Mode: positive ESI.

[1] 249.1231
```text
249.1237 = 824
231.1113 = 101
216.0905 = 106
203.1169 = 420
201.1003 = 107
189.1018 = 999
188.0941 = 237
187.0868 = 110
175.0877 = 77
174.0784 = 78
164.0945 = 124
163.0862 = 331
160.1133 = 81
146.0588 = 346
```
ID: Ion C13H17N2O3+, likely [M+H]+ of C13H16N2O3; structure open. Retention 1.8 min.
Fragment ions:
- 146.0588: C9H8NO+
- 163.0862: C9H11N2O+
- 164.0945: C9H12N2O+•
- 187.0868: C11H11N2O+
- 188.0941: C11H12N2O+•
- 189.1018: C11H13N2O+
- 203.1169: C12H15N2O+
- 231.1113: C13H15N2O2+
- 249.1237: precursor

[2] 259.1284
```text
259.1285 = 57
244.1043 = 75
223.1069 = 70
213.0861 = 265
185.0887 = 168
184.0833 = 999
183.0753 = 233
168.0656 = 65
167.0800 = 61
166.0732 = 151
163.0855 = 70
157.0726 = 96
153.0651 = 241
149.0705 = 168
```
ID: Ion C11H19N2O5+, likely [M+H]+ of C11H18N2O5; structure open. Retention 0.9 min.
Fragment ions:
- 149.0705: C8H9N2O+
- 153.0651: C7H9N2O2+
- 163.0855: C9H11N2O+
- 166.0732: C8H10N2O2+•
- 167.0800: C8H11N2O2+
- 168.0656: C8H10NO3+
- 183.0753: C8H11N2O3+
- 184.0833: C8H12N2O3+•
- 213.0861: C9H13N2O4+
- 223.1069: C11H15N2O3+
- 259.1285: precursor

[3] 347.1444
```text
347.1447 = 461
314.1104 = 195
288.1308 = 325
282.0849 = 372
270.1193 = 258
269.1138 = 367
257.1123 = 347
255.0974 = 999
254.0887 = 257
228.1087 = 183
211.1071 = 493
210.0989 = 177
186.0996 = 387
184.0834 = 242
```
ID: Ion C14H23N2O8+, likely [M+H]+ of C14H22N2O8; structure open. Likely class: Carboxylic acids and derivatives. Retention 0.8 min.
Fragment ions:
- 184.0834: C8H12N2O3+•
- 210.0989: C10H14N2O3+•
- 211.1071: C10H15N2O3+
- 228.1087: C10H16N2O4+•
- 254.0887: C11H14N2O5+•
- 255.0974: C11H15N2O5+
- 257.1123: C11H17N2O5+
- 270.1193: C12H18N2O5+•
- 282.0849: C12H14N2O6+•
- 288.1308: C12H20N2O6+•
- 314.1104: C13H18N2O7+•
- 347.1447: precursor

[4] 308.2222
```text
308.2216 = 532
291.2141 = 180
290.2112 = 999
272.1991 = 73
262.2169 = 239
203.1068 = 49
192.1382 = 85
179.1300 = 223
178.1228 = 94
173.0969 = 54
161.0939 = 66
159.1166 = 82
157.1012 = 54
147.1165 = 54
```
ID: Ion C18H30NO3+, likely [M+H]+ of C18H29NO3; structure open. Retention 5.2 min.
Fragment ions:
- 147.1165: C11H15+
- 157.1012: C12H13+
- 159.1166: C12H15+
- 178.1228: C11H16NO+
- 179.1300: C11H17NO+•
- 192.1382: C12H18NO+
- 262.2169: C17H28NO+
- 272.1991: C18H26NO+
- 290.2112: C18H28NO2+
- 308.2216: precursor
Candidates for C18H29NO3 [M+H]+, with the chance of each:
- O=C(O)CC1(CN2CC3(CCCCC3)CC2=O)CCCCC1 10%
- not listed 90%

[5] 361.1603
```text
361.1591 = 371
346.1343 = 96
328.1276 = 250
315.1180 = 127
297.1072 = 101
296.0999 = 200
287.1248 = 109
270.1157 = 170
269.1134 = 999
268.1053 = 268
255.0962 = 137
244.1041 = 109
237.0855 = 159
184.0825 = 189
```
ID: Ion C15H25N2O8+, likely [M+H]+ of C15H24N2O8; structure open. Retention 1.1 min.
Fragment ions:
- 244.1041: C10H16N2O5+•
- 255.0962: C11H15N2O5+
- 268.1053: C12H16N2O5+•
- 269.1134: C12H17N2O5+
- 296.0999: C13H16N2O6+•
- 297.1072: C13H17N2O6+
- 315.1180: C13H19N2O7+
- 361.1591: precursor

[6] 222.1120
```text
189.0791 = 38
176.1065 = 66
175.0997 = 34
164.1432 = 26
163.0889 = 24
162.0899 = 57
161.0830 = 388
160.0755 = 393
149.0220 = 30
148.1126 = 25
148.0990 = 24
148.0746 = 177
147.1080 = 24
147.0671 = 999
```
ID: Ion C12H16NO3+, likely [M+H]+ of C12H15NO3; structure open. Retention 1.8 min.
Fragment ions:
- 147.0671: C9H9NO+•
- 148.0746: C9H10NO+
- 160.0755: C10H10NO+
- 161.0830: C10H11NO+•
- 162.0899: C10H12NO+
- 176.1065: C11H14NO+

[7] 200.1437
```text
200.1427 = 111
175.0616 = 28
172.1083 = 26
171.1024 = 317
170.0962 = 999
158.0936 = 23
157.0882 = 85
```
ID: Ion C14H18N+, likely [M+H]+ of C14H17N; structure open. Likely class: Quinolines and derivatives. Retention 4.3 min.
Fragment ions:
- 170.0962: C12H12N+
- 200.1427: precursor

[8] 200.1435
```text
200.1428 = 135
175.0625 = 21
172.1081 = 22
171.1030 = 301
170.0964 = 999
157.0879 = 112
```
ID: Ion C14H18N+, likely [M+H]+ of C14H17N; structure open. Likely class: Quinolines and derivatives. Retention 4.2 min.
Fragment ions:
- 157.0879: C11H11N+•
- 170.0964: C12H12N+
- 171.1030: C12H13N+•
- 200.1428: precursor

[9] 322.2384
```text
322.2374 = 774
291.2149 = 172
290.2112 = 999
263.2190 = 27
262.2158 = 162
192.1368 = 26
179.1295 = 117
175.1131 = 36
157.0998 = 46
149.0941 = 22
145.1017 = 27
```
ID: Ion C19H32NO3+, likely [M+H]+ of C19H31NO3; structure open. Retention 6.3 min.
Fragment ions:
- 157.0998: C12H13+
- 179.1295: C11H17NO+•
- 262.2158: C17H28NO+
- 290.2112: C18H28NO2+
- 322.2374: precursor
Candidates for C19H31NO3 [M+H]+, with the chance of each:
- methyl 12-(5-hydroxy-6-methyl-2-pyridinyl)dodecanoate, COC(=O)CCCCCCCCCCCc1ccc(O)c(C)n1 26%
- not listed 74%

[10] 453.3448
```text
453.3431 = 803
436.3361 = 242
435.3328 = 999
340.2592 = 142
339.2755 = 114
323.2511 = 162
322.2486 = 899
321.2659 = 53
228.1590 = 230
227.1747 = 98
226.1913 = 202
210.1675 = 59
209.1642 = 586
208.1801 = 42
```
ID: Composition C24H45N4O4+; not identified further. Likely class: Lactams. Retention 3.3 min.
Fragment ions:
- 208.1801: C12H22N3+
- 209.1642: C12H21N2O+
- 226.1913: C12H24N3O+
- 227.1747: C12H23N2O2+
- 228.1590: C12H22NO3+
- 322.2486: C18H32N3O2+
- 340.2592: C18H34N3O3+
- 435.3328: C24H43N4O3+
- 453.3431: precursor

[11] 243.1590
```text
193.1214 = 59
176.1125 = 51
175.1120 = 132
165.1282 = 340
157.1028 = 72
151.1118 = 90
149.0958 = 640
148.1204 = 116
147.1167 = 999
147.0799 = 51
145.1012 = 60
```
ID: Ion C13H23O4+, likely [M+H]+ of C13H22O4; structure open. Retention 7.1 min.
Fragment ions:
- 145.1012: C11H13+
- 147.0799: C10H11O+
- 147.1167: C11H15+
- 149.0958: C10H13O+
- 151.1118: C10H15O+
- 175.1120: C12H15O+
- 193.1214: C12H17O2+

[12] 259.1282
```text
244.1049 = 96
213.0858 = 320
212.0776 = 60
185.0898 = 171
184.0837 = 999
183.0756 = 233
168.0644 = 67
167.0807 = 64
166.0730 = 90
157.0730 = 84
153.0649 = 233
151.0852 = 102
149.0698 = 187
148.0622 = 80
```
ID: Ion C11H19N2O5+, likely [M+H]+ of C11H18N2O5; structure open. Retention 0.9 min.
Fragment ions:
- 149.0698: C8H9N2O+
- 151.0852: C8H11N2O+
- 153.0649: C7H9N2O2+
- 167.0807: C8H11N2O2+
- 168.0644: C8H10NO3+
- 183.0756: C8H11N2O3+
- 184.0837: C8H12N2O3+•
- 213.0858: C9H13N2O4+

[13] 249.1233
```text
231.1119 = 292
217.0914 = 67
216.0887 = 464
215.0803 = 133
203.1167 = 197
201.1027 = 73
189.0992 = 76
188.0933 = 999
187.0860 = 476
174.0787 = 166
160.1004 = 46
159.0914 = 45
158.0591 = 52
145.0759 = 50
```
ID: Ion C13H17N2O3+, likely [M+H]+ of C13H16N2O3; structure open. Retention 2.1 min.
Fragment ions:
- 145.0759: C9H9N2+
- 158.0591: C10H8NO+
- 159.0914: C10H11N2+
- 174.0787: C10H10N2O+•
- 187.0860: C11H11N2O+
- 188.0933: C11H12N2O+•
- 203.1167: C12H15N2O+
- 215.0803: C12H11N2O2+
- 216.0887: C12H12N2O2+•
- 231.1119: C13H15N2O2+
Candidates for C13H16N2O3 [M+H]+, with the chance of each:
- Cc1c(CO)c2c(n1C)C(=O)C=C(N(C)C)C2=O 18%
- not listed 82%

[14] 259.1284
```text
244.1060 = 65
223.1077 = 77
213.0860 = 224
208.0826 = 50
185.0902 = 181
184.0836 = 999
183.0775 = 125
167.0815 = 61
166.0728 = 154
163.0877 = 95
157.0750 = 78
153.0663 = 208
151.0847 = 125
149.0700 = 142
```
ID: Ion C11H19N2O5+, likely [M+H]+ of C11H18N2O5; structure open. Retention 0.8 min.
Fragment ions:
- 149.0700: C8H9N2O+
- 157.0750: C10H9N2+
- 166.0728: C8H10N2O2+•
- 167.0815: C8H11N2O2+
- 184.0836: C8H12N2O3+•
- 213.0860: C9H13N2O4+
- 223.1077: C11H15N2O3+

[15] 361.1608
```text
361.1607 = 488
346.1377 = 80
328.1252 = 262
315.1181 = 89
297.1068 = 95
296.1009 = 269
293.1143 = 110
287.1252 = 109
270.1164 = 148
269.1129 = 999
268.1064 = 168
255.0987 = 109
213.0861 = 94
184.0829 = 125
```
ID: Ion C15H25N2O8+, likely [M+H]+ of C15H24N2O8; structure open. Likely class: Carboxylic acids and derivatives. Retention 1.2 min.
Fragment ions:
- 184.0829: C8H12N2O3+•
- 213.0861: C9H13N2O4+
- 269.1129: C12H17N2O5+
- 315.1181: C13H19N2O7+
- 328.1252: C14H20N2O7+•
- 361.1607: precursor

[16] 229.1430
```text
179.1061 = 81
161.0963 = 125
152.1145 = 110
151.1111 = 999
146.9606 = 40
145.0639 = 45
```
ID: Ion C12H21O4+, likely [M+H]+ of C12H20O4; structure open. Retention 6.2 min.
Fragment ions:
- 145.0639: C10H9O+
- 151.1111: C10H15O+
- 161.0963: C11H13O+
- 179.1061: C11H15O2+

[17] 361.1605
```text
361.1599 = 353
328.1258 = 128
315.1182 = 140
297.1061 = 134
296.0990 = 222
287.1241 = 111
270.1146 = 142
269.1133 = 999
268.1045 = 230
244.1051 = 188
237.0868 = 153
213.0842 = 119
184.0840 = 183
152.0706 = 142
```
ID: Ion C15H25N2O8+, likely [M+H]+ of C15H24N2O8; structure open. Likely class: Carboxylic acids and derivatives. Retention 1.2 min.
Fragment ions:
- 152.0706: C8H10NO2+
- 184.0840: C8H12N2O3+•
- 244.1051: C10H16N2O5+•
- 268.1045: C12H16N2O5+•
- 269.1133: C12H17N2O5+
- 287.1241: C12H19N2O6+
- 296.0990: C13H16N2O6+•
- 297.1061: C13H17N2O6+
- 315.1182: C13H19N2O7+
- 328.1258: C14H20N2O7+•
- 361.1599: precursor

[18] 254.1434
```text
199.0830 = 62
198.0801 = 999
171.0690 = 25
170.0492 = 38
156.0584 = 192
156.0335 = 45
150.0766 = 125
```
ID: Putatively Irgarol (C11H19N5S, [M+H]+): CSc1nc(NC2CC2)nc(NC(C)(C)C)n1. Belongs to Organoheterocyclic compounds / Triazines. Retention 6.7 min.
Fragment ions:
- 150.0766: C6H8N5+
- 156.0584: C6H10N3S+
- 170.0492: C5H8N5S+
- 171.0690: C6H11N4S+
- 198.0801: C7H12N5S+

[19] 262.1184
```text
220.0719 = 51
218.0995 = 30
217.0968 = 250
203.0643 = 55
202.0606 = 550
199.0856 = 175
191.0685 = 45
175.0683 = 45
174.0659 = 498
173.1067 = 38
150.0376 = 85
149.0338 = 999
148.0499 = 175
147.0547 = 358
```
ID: Level 2: Imazapyr | C13H15N3O3 | [M+H]+ | c1ccnc(C2=NC(C)(C(C)C)C(=O)N2)c1C(=O)O. Retention 3.1 min.
Fragment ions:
- 147.0547: C8H7N2O+
- 148.0499: C7H6N3O+
- 149.0338: C7H5N2O2+
- 173.1067: C11H13N2+
- 174.0659: C9H8N3O+
- 199.0856: C12H11N2O+
- 202.0606: C10H8N3O2+
- 217.0968: C12H13N2O2+
- 220.0719: C10H10N3O3+

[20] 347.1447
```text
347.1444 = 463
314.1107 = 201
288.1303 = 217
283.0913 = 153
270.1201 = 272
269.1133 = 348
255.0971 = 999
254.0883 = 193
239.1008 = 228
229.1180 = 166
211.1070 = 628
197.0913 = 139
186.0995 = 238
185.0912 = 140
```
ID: Ion C14H23N2O8+, likely [M+H]+ of C14H22N2O8; structure open. Likely class: Carboxylic acids and derivatives. Retention 0.9 min.
Fragment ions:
- 185.0912: C8H13N2O3+
- 197.0913: C9H13N2O3+
- 211.1070: C10H15N2O3+
- 229.1180: C10H17N2O4+
- 239.1008: C11H15N2O4+
- 254.0883: C11H14N2O5+•
- 255.0971: C11H15N2O5+
- 269.1133: C12H17N2O5+
- 270.1201: C12H18N2O5+•
- 283.0913: C12H15N2O6+
- 288.1303: C12H20N2O6+•
- 314.1107: C13H18N2O7+•
- 347.1444: precursor

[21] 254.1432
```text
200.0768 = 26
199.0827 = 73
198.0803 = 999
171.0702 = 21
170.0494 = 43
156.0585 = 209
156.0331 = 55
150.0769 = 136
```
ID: [M+H]+, C11H19N5S, CSc1nc(NC2CC2)nc(NC(C)(C)C)n1, Irgarol [level 2]. Class: Organoheterocyclic compounds > Triazines. Retention 6.7 min.
Fragment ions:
- 150.0769: C6H8N5+
- 156.0585: C6H10N3S+
- 170.0494: C5H8N5S+
- 171.0702: C6H11N4S+
- 198.0803: C7H12N5S+

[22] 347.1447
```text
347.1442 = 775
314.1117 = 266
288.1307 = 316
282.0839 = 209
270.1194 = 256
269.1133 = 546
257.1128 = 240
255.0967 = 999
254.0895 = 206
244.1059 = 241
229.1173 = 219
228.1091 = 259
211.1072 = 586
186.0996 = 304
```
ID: Ion C14H23N2O8+, likely [M+H]+ of C14H22N2O8; structure open. Likely class: Carboxylic acids and derivatives. Retention 0.9 min.
Fragment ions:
- 211.1072: C10H15N2O3+
- 228.1091: C10H16N2O4+•
- 229.1173: C10H17N2O4+
- 254.0895: C11H14N2O5+•
- 255.0967: C11H15N2O5+
- 257.1128: C11H17N2O5+
- 269.1133: C12H17N2O5+
- 282.0839: C12H14N2O6+•
- 288.1307: C12H20N2O6+•
- 347.1442: precursor

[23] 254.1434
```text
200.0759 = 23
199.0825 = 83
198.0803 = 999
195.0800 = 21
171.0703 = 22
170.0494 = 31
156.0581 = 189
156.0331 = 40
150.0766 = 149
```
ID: Putatively Irgarol (C11H19N5S, [M+H]+): n1c(NC2CC2)nc(SC)nc1NC(C)(C)C. Class: Triazines. Retention 6.7 min.
Fragment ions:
- 150.0766: C6H8N5+
- 156.0581: C6H10N3S+
- 170.0494: C5H8N5S+
- 198.0803: C7H12N5S+

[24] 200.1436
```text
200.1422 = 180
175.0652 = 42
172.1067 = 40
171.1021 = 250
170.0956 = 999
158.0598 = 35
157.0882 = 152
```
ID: Ion C14H18N+, likely [M+H]+ of C14H17N; structure open. Likely class: Quinolines and derivatives. Retention 4.3 min.
Fragment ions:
- 157.0882: C11H11N+•
- 170.0956: C12H12N+
- 200.1422: precursor

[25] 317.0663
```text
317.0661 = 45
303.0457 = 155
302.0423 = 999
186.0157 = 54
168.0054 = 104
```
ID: Composition C16H13O7+; not identified further. Likely class: Flavonoids. Retention 5.1 min.
Fragment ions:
- 168.0054: C7H4O5+•
- 302.0423: C15H10O7+•
- 317.0661: precursor

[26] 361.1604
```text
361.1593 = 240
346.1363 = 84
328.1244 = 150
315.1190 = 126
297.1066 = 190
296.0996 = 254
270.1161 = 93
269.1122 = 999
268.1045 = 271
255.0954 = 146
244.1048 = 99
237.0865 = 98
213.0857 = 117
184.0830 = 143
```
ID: Ion C15H25N2O8+, likely [M+H]+ of C15H24N2O8; structure open. Likely class: Carboxylic acids and derivatives. Retention 1.1 min.
Fragment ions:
- 184.0830: C8H12N2O3+•
- 213.0857: C9H13N2O4+
- 268.1045: C12H16N2O5+•
- 269.1122: C12H17N2O5+
- 296.0996: C13H16N2O6+•
- 297.1066: C13H17N2O6+
- 315.1190: C13H19N2O7+
- 328.1244: C14H20N2O7+•
- 361.1593: precursor

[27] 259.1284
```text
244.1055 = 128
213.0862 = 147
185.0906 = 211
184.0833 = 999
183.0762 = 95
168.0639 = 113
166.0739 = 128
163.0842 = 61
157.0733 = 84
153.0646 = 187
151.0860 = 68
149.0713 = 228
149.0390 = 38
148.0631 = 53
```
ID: Ion C11H19N2O5+, likely [M+H]+ of C11H18N2O5; structure open. Retention 0.9 min.
Fragment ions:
- 149.0713: C8H9N2O+
- 151.0860: C8H11N2O+
- 153.0646: C7H9N2O2+
- 166.0739: C8H10N2O2+•
- 183.0762: C8H11N2O3+
- 184.0833: C8H12N2O3+•
- 185.0906: C8H13N2O3+
- 213.0862: C9H13N2O4+
- 244.1055: C10H16N2O5+•

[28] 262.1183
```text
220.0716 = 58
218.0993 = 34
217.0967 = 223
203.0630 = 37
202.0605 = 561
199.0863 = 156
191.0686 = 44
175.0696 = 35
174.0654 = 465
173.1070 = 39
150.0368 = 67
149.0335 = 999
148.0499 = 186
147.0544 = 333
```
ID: Level 2: Imazapyr | C13H15N3O3 | [M+H]+ | CC(C)C1(C)N=C(c2ncccc2C(=O)O)NC1=O. Retention 3.1 min.
Fragment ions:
- 147.0544: C8H7N2O+
- 148.0499: C7H6N3O+
- 149.0335: C7H5N2O2+
- 173.1070: C11H13N2+
- 174.0654: C9H8N3O+
- 199.0863: C12H11N2O+
- 202.0605: C10H8N3O2+
- 217.0967: C12H13N2O2+
- 220.0716: C10H10N3O3+

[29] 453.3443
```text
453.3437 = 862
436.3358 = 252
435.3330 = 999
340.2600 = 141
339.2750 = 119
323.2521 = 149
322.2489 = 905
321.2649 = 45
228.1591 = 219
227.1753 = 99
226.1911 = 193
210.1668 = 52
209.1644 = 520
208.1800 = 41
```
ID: Composition C24H45N4O4+; not identified further. Likely class: Lactams. Retention 3.3 min.
Fragment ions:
- 208.1800: C12H22N3+
- 209.1644: C12H21N2O+
- 226.1911: C12H24N3O+
- 227.1753: C12H23N2O2+
- 228.1591: C12H22NO3+
- 339.2750: C18H35N4O2+
- 435.3330: C24H43N4O3+
- 453.3437: precursor

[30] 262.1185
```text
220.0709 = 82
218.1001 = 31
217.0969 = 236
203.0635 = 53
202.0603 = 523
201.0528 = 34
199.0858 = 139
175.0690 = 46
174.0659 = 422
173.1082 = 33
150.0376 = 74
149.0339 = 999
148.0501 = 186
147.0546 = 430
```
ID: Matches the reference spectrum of Imazapyr. Formula C13H15N3O3, ion [M+H]+, structure N1=C(c2ncccc2C(=O)O)NC(=O)C1(C)C(C)C. Retention 3.1 min.
Fragment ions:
- 147.0546: C8H7N2O+
- 148.0501: C7H6N3O+
- 149.0339: C7H5N2O2+
- 174.0659: C9H8N3O+
- 199.0858: C12H11N2O+
- 202.0603: C10H8N3O2+
- 217.0969: C12H13N2O2+
- 220.0709: C10H10N3O3+

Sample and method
Species: Synechococcus sp.
Acquired on: maXis
Sample: extract: PPL solid phase extract in 50% methanol; method: positive mode, MS2, maXis; material: seawater DOM plus 15 ug algae extract (medium algae proportion)
Project: DOM LCMS Interlab Ring Trial - Lab 10
Tags: Interlab DOM LCMS ring trial
